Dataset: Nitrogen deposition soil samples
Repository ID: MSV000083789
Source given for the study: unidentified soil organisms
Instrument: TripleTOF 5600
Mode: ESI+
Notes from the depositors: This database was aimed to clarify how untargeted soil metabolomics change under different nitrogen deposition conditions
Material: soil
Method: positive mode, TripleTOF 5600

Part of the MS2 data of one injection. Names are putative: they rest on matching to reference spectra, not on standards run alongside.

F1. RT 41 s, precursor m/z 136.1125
65.0394 : 185 C5H5+ (C4H9N lost), 77.0382 : 47 C6H5+ (C3H9N lost)
79.0540 : 45 C6H7+ (C3H7N lost), 91.0538 : 1000 C7H7+ (C2H7N lost)
94.0658 : 20, 120.0804 : 161 C8H10N+ (CH4 lost)
121.0892 : 117, 136.1115 : 31 precursor
-> The ion is C9H14N+. Class: Benzene and substituted derivatives. (p = 1.00)

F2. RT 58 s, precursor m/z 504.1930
81.0341 : 36, 85.0285 : 140 C4H5O2+
97.0293 : 201 C5H5O2+, 99.0439 : 72 C5H7O2+
109.0291 : 619 C6H5O2+, 111.0444 : 21
113.0580 : 43 C6H9O2+, 127.0397 : 350 C6H7O3+
141.0548 : 90 C7H9O3+, 145.0484 : 29
159.0634 : 61, 163.0569 : 77
169.0517 : 135, 187.0592 : 164 C8H11O5+
219.0862 : 1000 C9H15O6+
-> Ion C18H34NO15+, likely [M+NH4]+ of C18H30O15; structure open. (p = 0.95)

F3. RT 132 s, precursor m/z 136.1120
65.0406 : 182, 77.0389 : 20
79.0554 : 30, 91.0546 : 1000 C7H7+ (C2H7N lost)
106.0648 : 24, 120.0799 : 85 C8H10N+ (CH4 lost)
121.0884 : 104, 136.1122 : 71 precursor
-> The ion is C9H14N+. Class: Benzene and substituted derivatives. (p = 1.00)

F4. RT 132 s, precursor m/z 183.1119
43.0242 : 43, 45.0368 : 88
56.0501 : 65 C3H6N+, 56.9440 : 61
68.0515 : 49, 70.0670 : 36
80.0485 : 68 C5H6N+, 80.9734 : 39
81.0455 : 49 C4H5N2+, 82.0543 : 148
95.0451 : 32, 95.0511 : 69
97.0761 : 1000 C5H9N2+ (C4H6O2 lost), 97.9674 : 161
98.0607 : 404 C5H8NO+ (C4H7NO lost), 98.9858 : 108
105.0322 : 56 C7H5O+ (C2H10N2O lost), 139.0856 : 205 C7H11N2O+ (C2H4O lost)
-> The ion is C9H15N2O2+. (p = 0.99)

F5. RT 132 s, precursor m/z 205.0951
84.9616 : 137, 91.0533 : 258 C7H7+
95.0859 : 258, 115.0545 : 341 C9H7+ (C2H6N2O2 lost)
117.0569 : 435, 118.0650 : 1000 C8H8N+ (C3H5NO2 lost)
128.0439 : 132, 130.0664 : 145 C9H8N+ (C2H5NO2 lost)
132.0798 : 219 C9H10N+ (C2H3NO2 lost), 142.0635 : 196 C10H8N+ (CH5NO2 lost)
143.0719 : 152, 144.0787 : 197
145.0837 : 115, 146.0595 : 904 C9H8NO+ (C2H5NO lost)
149.0226 : 259, 159.0918 : 113 C10H11N2+ (CH2O2 lost)
160.0462 : 134, 188.0719 : 334 C11H10NO2+ (NH3 lost)
-> C11H12N2O2, [M+H]+: Tryptophan or an isomer (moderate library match). NC(Cc1c[nH]c2ccccc12)C(=O)O. (Indoles and derivatives)

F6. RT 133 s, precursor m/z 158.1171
41.0412 : 80, 53.0389 : 50 C4H5+
55.0219 : 47, 55.0560 : 173 C4H7+
57.0370 : 46, 67.0554 : 376 C5H7+ (C3H9NO2 lost)
69.0702 : 96 C5H9+ (C3H7NO2 lost), 72.9867 : 50
77.0390 : 59 C6H5+ (C2H11NO2 lost), 79.0547 : 129 C6H7+ (C2H9NO2 lost)
81.0703 : 82 C6H9+ (C2H7NO2 lost), 91.0547 : 66 C7H7+ (CH9NO2 lost)
93.0697 : 139 C7H9+ (CH7NO2 lost), 95.0860 : 1000 C7H11+ (CH5NO2 lost)
97.0641 : 56 C6H9O+ (C2H7NO lost), 115.0528 : 87
141.0909 : 110 C8H13O2+ (NH3 lost), 143.0711 : 58
-> The ion is C8H16NO2+. Class: Oxanes. (p = 1.00)

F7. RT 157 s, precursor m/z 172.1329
41.0420 : 100, 43.0571 : 54
55.0563 : 280, 65.0399 : 102 C5H5+
67.0559 : 1000 C5H7+, 69.0706 : 76 C5H9+
70.9821 : 55, 77.0392 : 63 C6H5+ (C3H13NO2 lost)
79.0557 : 110 C6H7+ (C3H11NO2 lost), 81.0701 : 244 C6H9+ (C3H9NO2 lost)
83.0848 : 65 C6H11+ (C3H7NO2 lost), 84.9597 : 96
91.0552 : 135 C7H7+ (C2H11NO2 lost), 93.0707 : 80 C7H9+ (C2H9NO2 lost)
95.0869 : 106 C7H11+ (C2H7NO2 lost), 109.1013 : 658 C8H13+ (CH5NO2 lost)
111.0792 : 51 C7H11O+ (C2H7NO lost), 155.1078 : 122 C9H15O2+ (NH3 lost)
-> The ion is C9H18NO2+. (p = 1.00)

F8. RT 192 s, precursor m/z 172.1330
41.0423 : 135, 45.0359 : 100
53.0413 : 81, 55.0576 : 247
65.0399 : 88 C5H5+, 67.0556 : 669 C5H7+
71.0510 : 298, 77.0394 : 198 C6H5+ (C3H13NO2 lost)
79.0554 : 372 C6H7+ (C3H11NO2 lost), 81.0708 : 517 C6H9+ (C3H9NO2 lost)
84.9588 : 121, 91.0543 : 71 C7H7+ (C2H11NO2 lost)
93.0708 : 147 C7H9+ (C2H9NO2 lost), 95.0859 : 1000 C7H11+ (C2H7NO2 lost)
98.0961 : 92 C6H12N+ (C3H6O2 lost), 109.1003 : 170 C8H13+ (CH5NO2 lost)
120.0809 : 121 C8H10N+ (CH8O2 lost), 123.0813 : 254 C8H11O+ (CH7NO lost)
-> The ion is C9H18NO2+. (p = 1.00)

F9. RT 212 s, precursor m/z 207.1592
41.0415 : 79, 45.0365 : 1000
55.0549 : 75 C4H7+, 57.0711 : 203 C4H9+
83.0866 : 31, 89.0597 : 529 C4H9O2+
101.0963 : 108 C6H13O+, 133.0850 : 78 C6H13O3+ (C4H10O lost)
151.0905 : 39, 151.1046 : 21
-> Level 2: Triethylene glycol monobutyl ether | C10H22O4 | [M+H]+ | CCCCOCCOCCOCCO. (Organooxygen compounds)

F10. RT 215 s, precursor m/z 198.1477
55.0193 : 256 C3H3O+, 55.0558 : 345 C4H7+
57.0360 : 173, 67.0550 : 792 C5H7+
69.0703 : 203 C5H9+, 77.0394 : 478 C6H5+
79.0552 : 1000 C6H7+, 81.0717 : 434
83.0507 : 636 C5H7O+, 91.0547 : 678 C7H7+
93.0701 : 803 C7H9+, 95.0858 : 234 C7H11+
97.0652 : 335 C6H9O+, 105.0699 : 185 C8H9+ (C3H11NO2 lost)
107.0843 : 418 C8H11+ (C3H9NO2 lost), 109.1012 : 239 C8H13+ (C3H7NO2 lost)
135.1172 : 685 C10H15+ (CH5NO2 lost), 156.8869 : 176
-> The ion is C11H20NO2+. (p = 1.00)

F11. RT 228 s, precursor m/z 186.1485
41.0419 : 249, 55.0560 : 207
65.0410 : 199, 67.0556 : 1000 C5H7+
69.0712 : 176 C5H9+, 71.0519 : 428
77.0401 : 156 C6H5+, 79.0555 : 171 C6H7+
81.0710 : 157 C6H9+, 84.9607 : 584
91.0562 : 597, 93.0718 : 351
95.0867 : 963 C7H11+ (C3H9NO2 lost), 109.1011 : 422 C8H13+ (C2H7NO2 lost)
119.0873 : 273, 134.0961 : 128 C9H12N+ (CH8O2 lost)
137.0951 : 333 C9H13O+ (CH7NO lost), 186.1468 : 329 precursor
-> Ion C10H20NO2+, likely [M+H]+ of C10H19NO2; structure open. (p = 0.92)

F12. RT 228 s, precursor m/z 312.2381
41.0441 : 30, 43.0199 : 31
45.0355 : 504, 55.0562 : 70
57.0708 : 99 C4H9+, 73.0653 : 113 C4H9O+
83.0847 : 29, 89.0599 : 1000 C4H9O2+
101.0956 : 242 C6H13O+, 117.0907 : 45 C6H13O2+
133.0843 : 548 C6H13O3+, 145.1208 : 101 C8H17O2+
151.0986 : 39, 177.1145 : 112
239.1434 : 146, 251.1773 : 33
295.2126 : 700 C14H31O6+ (NH3 lost), 295.2401 : 36
-> Ion C14H34NO6+, likely [M+NH4]+ of C14H30O6; structure open. Class: Organooxygen compounds. (p = 0.93).
Candidates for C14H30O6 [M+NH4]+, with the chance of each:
  2-[2-[2-[2-(2-butoxyethoxy)ethoxy]ethoxy]ethoxy]ethanol, CCCCOCCOCCOCCOCCOCCO (0.46)
  not listed (0.54)

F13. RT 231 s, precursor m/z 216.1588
55.0557 : 254 C4H7+, 67.0560 : 338 C5H7+
69.0710 : 926 C5H9+, 77.0398 : 190 C6H5+
79.0560 : 349, 81.0708 : 294 C6H9+
83.0859 : 211 C6H11+, 91.0540 : 327 C7H7+
93.0707 : 692 C7H9+, 95.0849 : 226 C7H11+
97.0648 : 464 C6H9O+, 107.0853 : 534 C8H11+
109.1005 : 180 C8H13+, 135.1172 : 832 C10H15+ (CH7NO3 lost)
152.1422 : 804 C10H18N+ (CH2O2 + H2O lost), 153.1270 : 384 C10H17O+ (CH5NO2 lost)
180.1379 : 1000 C11H18NO+ (2 H2O lost), 198.1487 : 598 C11H20NO2+ (H2O lost)
-> Ion C11H22NO3+, likely [M+H]+ of C11H21NO3; structure open. Class: Fatty Acyls. (p = 1.00).
Candidates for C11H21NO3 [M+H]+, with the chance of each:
  11-amino-11-oxoundecanoic acid, NC(=O)CCCCCCCCCC(=O)O (in silico) (0.18)
  not listed (0.82)

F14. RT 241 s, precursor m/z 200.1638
41.0422 : 107, 55.0565 : 239
65.0403 : 60, 67.0561 : 587
69.0710 : 217 C5H9+, 71.0514 : 55
77.0403 : 79 C6H5+, 79.0555 : 259 C6H7+
81.0711 : 905 C6H9+, 85.0647 : 106 C5H9O+
91.0546 : 88 C7H7+, 93.0710 : 143 C7H9+
95.0866 : 1000 C7H11+, 105.0698 : 71 C8H9+ (C3H13NO2 lost)
119.0853 : 78 C9H11+ (C2H11NO2 lost), 147.1180 : 91 C11H15+ (2 H2O + NH3 lost)
165.1304 : 80, 183.1389 : 54 C11H19O2+ (NH3 lost)
-> The ion is C11H22NO2+. (p = 0.98)

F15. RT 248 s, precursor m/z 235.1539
45.0367 : 291, 55.0553 : 68 C4H7+
57.0709 : 75 C4H9+, 59.0511 : 47
73.0292 : 1000 C3H5O2+, 89.0592 : 252 C4H9O2+
107.0831 : 35, 112.9905 : 22
113.9641 : 22, 119.0830 : 41
133.0857 : 24, 142.0805 : 24
151.0931 : 42, 173.0309 : 45
-> Ion C11H23O5+, likely [M+H]+ of C11H22O5; structure open. Class: Carboxylic acids and derivatives. (p = 0.98).
Candidates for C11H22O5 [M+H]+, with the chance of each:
  2-[2-(2-butoxyethoxy)ethoxy]ethyl formate, CCCCOCCOCCOCCOC=O (0.20)
  not listed (0.80)

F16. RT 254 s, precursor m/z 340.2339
45.0364 : 337, 46.0662 : 48
57.0731 : 134, 73.0289 : 550 C3H5O2+
73.0641 : 144 C4H9O+, 87.0431 : 49 C4H7O2+
89.0603 : 664 C4H9O2+, 101.0970 : 276 C6H13O+
117.0891 : 96, 133.0846 : 265 C6H13O3+
133.0995 : 41 C10H13+, 145.1218 : 213 C8H17O2+
177.1068 : 47, 189.1498 : 170 C10H21O3+
207.1689 : 76, 239.1493 : 164 C10H23O6+
251.1860 : 196 C12H27O5+ (C3H7NO2 lost), 295.2093 : 1000 C14H31O6+ (CH3NO lost)
-> Ion C15H34NO7+, likely [M+NH4]+ of C15H30O7; structure open. (p = 0.91).
Candidates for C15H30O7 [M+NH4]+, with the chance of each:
  CCCCOCCOCCOCCOCCOCCOC=O (in silico) (0.23)
  not listed (0.77)

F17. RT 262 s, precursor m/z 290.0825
107.0506 : 39, 121.0275 : 46 C7H5O2+
140.0506 : 47 C10H6N+, 168.0448 : 214 C11H6NO+
189.0714 : 70 C15H9+, 191.0724 : 72
204.0838 : 88, 206.0974 : 80 C15H12N+ (C3O3 lost)
207.0815 : 47 C15H11O+ (C3HNO2 lost), 216.0805 : 116 C16H10N+ (C2H2O3 lost)
217.0891 : 115, 233.0842 : 167
234.0918 : 166 C16H12NO+ (C2O2 lost), 244.0737 : 122 C17H10NO+ (CH2O2 lost)
261.0780 : 85, 262.0842 : 149 C17H12NO2+ (CO lost)
272.0673 : 138, 290.0818 : 1000 precursor
-> Ion C18H12NO3+, likely [M+H]+ of C18H11NO3; structure open. (p = 0.95).
Candidates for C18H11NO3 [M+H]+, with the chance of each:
  O=C1C(=O)c2c([nH]c3ccccc23)C1=Cc1ccc(O)cc1 (0.22)
  6-hydroxy-4-(1H-indol-3-yl)naphthalene-1,2-dione, O=C1C=C(c2c[nH]c3ccccc23)c2cc(O)ccc2C1=O (0.03)
  not listed (0.75)

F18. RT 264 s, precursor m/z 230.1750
55.0560 : 309 C4H7+, 67.0551 : 225 C5H7+
69.0716 : 492 C5H9+, 79.0551 : 280 C6H7+
81.0701 : 419 C6H9+, 83.0862 : 391 C6H11+
91.0548 : 217 C7H7+, 93.0712 : 458 C7H9+
95.0856 : 171 C7H11+, 97.0651 : 178 C6H9O+
107.0859 : 449 C8H11+, 149.1311 : 518 C11H17+ (CH7NO3 lost)
166.1586 : 752 C11H20N+ (CH2O2 + H2O lost), 167.1441 : 254 C11H19O+ (CH5NO2 lost)
184.1692 : 232 C11H22NO+ (CH2O2 lost), 194.1525 : 1000 C12H20NO+ (2 H2O lost)
195.1356 : 167, 212.1640 : 550 C12H22NO2+ (H2O lost)
-> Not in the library, but it fragments like Dodecanedioic acid (O=C(O)CCCCCCCCCCC(=O)O) offset by -0.9840 = +HN -O. Formula C12H23NO3, [M+H]+. The scaffold is a hypothesis.

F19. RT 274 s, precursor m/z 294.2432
67.0566 : 701, 79.0549 : 453 C6H7+
80.0505 : 577, 81.0715 : 613 C6H9+
83.0864 : 348 C6H11+, 91.0550 : 743 C7H7+
93.0706 : 685 C7H9+, 107.0857 : 836 C8H11+
111.0777 : 288, 119.0834 : 457
121.1025 : 301 C9H13+, 130.9821 : 396
133.0979 : 294, 145.1037 : 482
147.0760 : 309, 147.1181 : 574 C11H15+
259.2010 : 322, 277.2138 : 1000 C18H29O2+ (NH3 lost)
-> The ion is C18H32NO2+. (p = 0.99)

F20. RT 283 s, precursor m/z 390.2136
83.0502 : 58 C5H7O+, 101.0588 : 58 C5H9O2+
107.0502 : 21, 111.0444 : 168 C6H7O2+
127.0743 : 34, 129.0531 : 59 C6H9O3+
133.0662 : 27, 155.0691 : 240 C8H11O3+
173.0795 : 471 C8H13O4+, 183.1016 : 23
189.0927 : 22, 227.1268 : 73 C12H19O4+
245.1387 : 28, 355.0714 : 55
357.0648 : 23, 372.1024 : 39
373.1845 : 1000 C18H29O8+ (NH3 lost)
-> Ion C18H32NO8+, likely [M+NH4]+ of C18H28O8; structure open. Class: Carboxylic acids and derivatives. (p = 0.98).
Candidates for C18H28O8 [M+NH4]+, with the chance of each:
  O=C1CCCCC(=O)OCCOC(=O)CCCCC(=O)OCCCCO1 (in silico) (0.11)
  not listed (0.89)

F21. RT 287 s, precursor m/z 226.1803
55.0558 : 191 C4H7+, 57.0344 : 157 C3H5O+
67.0553 : 632 C5H7+, 69.0708 : 221 C5H9+
77.0403 : 328 C6H5+, 79.0547 : 843 C6H7+
81.0709 : 1000 C6H9+, 83.0860 : 142 C6H11+
91.0549 : 369 C7H7+, 93.0703 : 477 C7H9+
95.0859 : 849 C7H11+, 105.0701 : 108 C8H9+
107.0855 : 370 C8H11+, 117.0700 : 135 C9H9+
121.1013 : 246 C9H13+, 131.0856 : 311 C10H11+ (C3H13NO2 lost)
149.1330 : 121 C11H17+ (C2H7NO2 lost), 173.1316 : 198 C13H17+ (2 H2O + NH3 lost)
-> The ion is C13H24NO2+. (p = 1.00)

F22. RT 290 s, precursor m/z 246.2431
42.0388 : 11, 43.0589 : 30
44.0523 : 8, 45.0372 : 8
57.0720 : 25, 68.0507 : 6
70.0664 : 79, 72.9394 : 9
87.0438 : 8 C4H7O2+, 88.0762 : 107
102.0928 : 33, 106.0864 : 64
113.9642 : 8, 202.2186 : 21 C12H28NO+ (C2H4O lost)
217.0870 : 8, 228.2317 : 113 C14H30NO+ (H2O lost)
246.2420 : 1000 precursor
-> The ion is C14H32NO2+. (p = 1.00)

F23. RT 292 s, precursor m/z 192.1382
65.0379 : 79 C5H5+, 91.0545 : 1000 C7H7+
119.0485 : 586 C8H7O+ (C4H11N lost), 192.1380 : 180 precursor
-> The ion is C12H18NO+. Class: Benzene and substituted derivatives. (p = 1.00)

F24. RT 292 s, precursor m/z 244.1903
55.0561 : 250, 67.0561 : 196
69.0709 : 304 C5H9+, 79.0549 : 227 C6H7+
81.0700 : 389 C6H9+, 83.0868 : 394 C6H11+
93.0693 : 287 C7H9+, 95.0858 : 299 C7H11+
97.1014 : 229 C7H13+, 107.0848 : 308 C8H11+
121.1011 : 266 C9H13+, 163.1464 : 430 C12H19+ (CH7NO3 lost)
173.1329 : 186 C13H17+ (H9NO3 lost), 180.1748 : 745 C12H22N+ (CH2O2 + H2O lost)
181.1592 : 259 C12H21O+ (CH5NO2 lost), 208.1700 : 1000 C13H22NO+ (2 H2O lost)
209.1523 : 195 C13H21O2+ (H2O + NH3 lost), 226.1809 : 653 C13H24NO2+ (H2O lost)
-> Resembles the [M+H]+ spectrum of Brassylic acid (O=C(O)CCCCCCCCCCCC(=O)O, m/z 245.1747); the precursor differs by +HN -O. That gives C13H25NO3 ([M+H]+). Likely change: O replaced by NH (such as acid to amide). The formula is firmer than the structure.

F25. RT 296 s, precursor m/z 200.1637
41.0392 : 235 C3H5+, 55.0559 : 254 C4H7+
67.0547 : 400 C5H7+, 69.0726 : 305
71.0495 : 207 C4H7O+, 77.0375 : 387 C6H5+
79.0523 : 174, 79.0591 : 260
81.0704 : 967 C6H9+, 83.0865 : 223 C6H11+
84.9612 : 90, 85.0634 : 45 C5H9O+
95.0845 : 1000 C7H11+, 105.0692 : 301 C8H9+ (C3H13NO2 lost)
123.1131 : 109, 147.1177 : 89 C11H15+ (2 H2O + NH3 lost)
-> The ion is C11H22NO2+. (p = 0.99)

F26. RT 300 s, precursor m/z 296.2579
67.0545 : 802 C5H7+, 73.0291 : 331 C3H5O2+
79.0552 : 602 C6H7+, 81.0693 : 803 C6H9+
89.0595 : 400, 93.0708 : 544 C7H9+
95.0851 : 1000 C7H11+, 105.0688 : 483 C8H9+
109.1012 : 434 C8H13+, 119.0847 : 432 C9H11+
123.1160 : 315 C9H15+, 133.0985 : 349
161.1299 : 312, 179.1453 : 316
261.2203 : 443 C18H29O+ (H2O + NH3 lost), 279.2282 : 772
279.2438 : 332, 296.2602 : 407 precursor
-> The ion is C18H34NO2+. (p = 0.98)

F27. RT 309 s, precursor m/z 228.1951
41.0421 : 83, 55.0564 : 361
65.0397 : 77 C5H5+, 67.0557 : 698 C5H7+
69.0717 : 168, 77.0404 : 102
79.0556 : 190 C6H7+, 81.0706 : 590 C6H9+
83.0869 : 252 C6H11+, 91.0556 : 141 C7H7+
93.0704 : 149 C7H9+, 95.0861 : 1000 C7H11+
97.1011 : 87 C7H13+, 107.0859 : 88 C8H11+
109.1019 : 392 C8H13+, 119.0858 : 95 C9H11+
133.1012 : 124 C10H13+ (C3H13NO2 lost), 175.1482 : 240 C13H19+ (2 H2O + NH3 lost)
-> The ion is C13H26NO2+. (p = 1.00)

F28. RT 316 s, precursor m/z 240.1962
55.0567 : 235, 67.0559 : 553 C5H7+
69.0726 : 108, 77.0392 : 218 C6H5+
79.0552 : 427 C6H7+, 81.0709 : 700 C6H9+
83.0868 : 100 C6H11+, 91.0554 : 281 C7H7+
93.0712 : 401 C7H9+, 95.0863 : 1000 C7H11+
105.0700 : 107 C8H9+, 107.0863 : 207 C8H11+
109.1030 : 189, 121.1016 : 354 C9H13+
131.0872 : 150 C10H11+, 135.1176 : 155 C10H15+
145.1027 : 113 C11H13+ (C3H13NO2 lost), 187.1497 : 152 C14H19+ (2 H2O + NH3 lost)
-> The ion is C14H26NO2+. (p = 0.99)

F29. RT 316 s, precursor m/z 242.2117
41.0427 : 216, 43.0213 : 274
55.0571 : 403, 67.0570 : 437
69.0699 : 259 C5H9+, 79.0538 : 237 C6H7+
81.0706 : 1000 C6H9+, 83.0870 : 568 C6H11+
84.9616 : 193, 95.0856 : 959 C7H11+
97.1008 : 377 C7H13+, 107.0829 : 241
109.1006 : 483 C8H13+, 121.0986 : 230
123.1159 : 257 C9H15+, 147.1163 : 324 C11H15+ (C3H13NO2 lost)
189.1582 : 208, 225.1830 : 540 C14H25O2+ (NH3 lost)
-> The ion is C14H28NO2+. (p = 0.97)
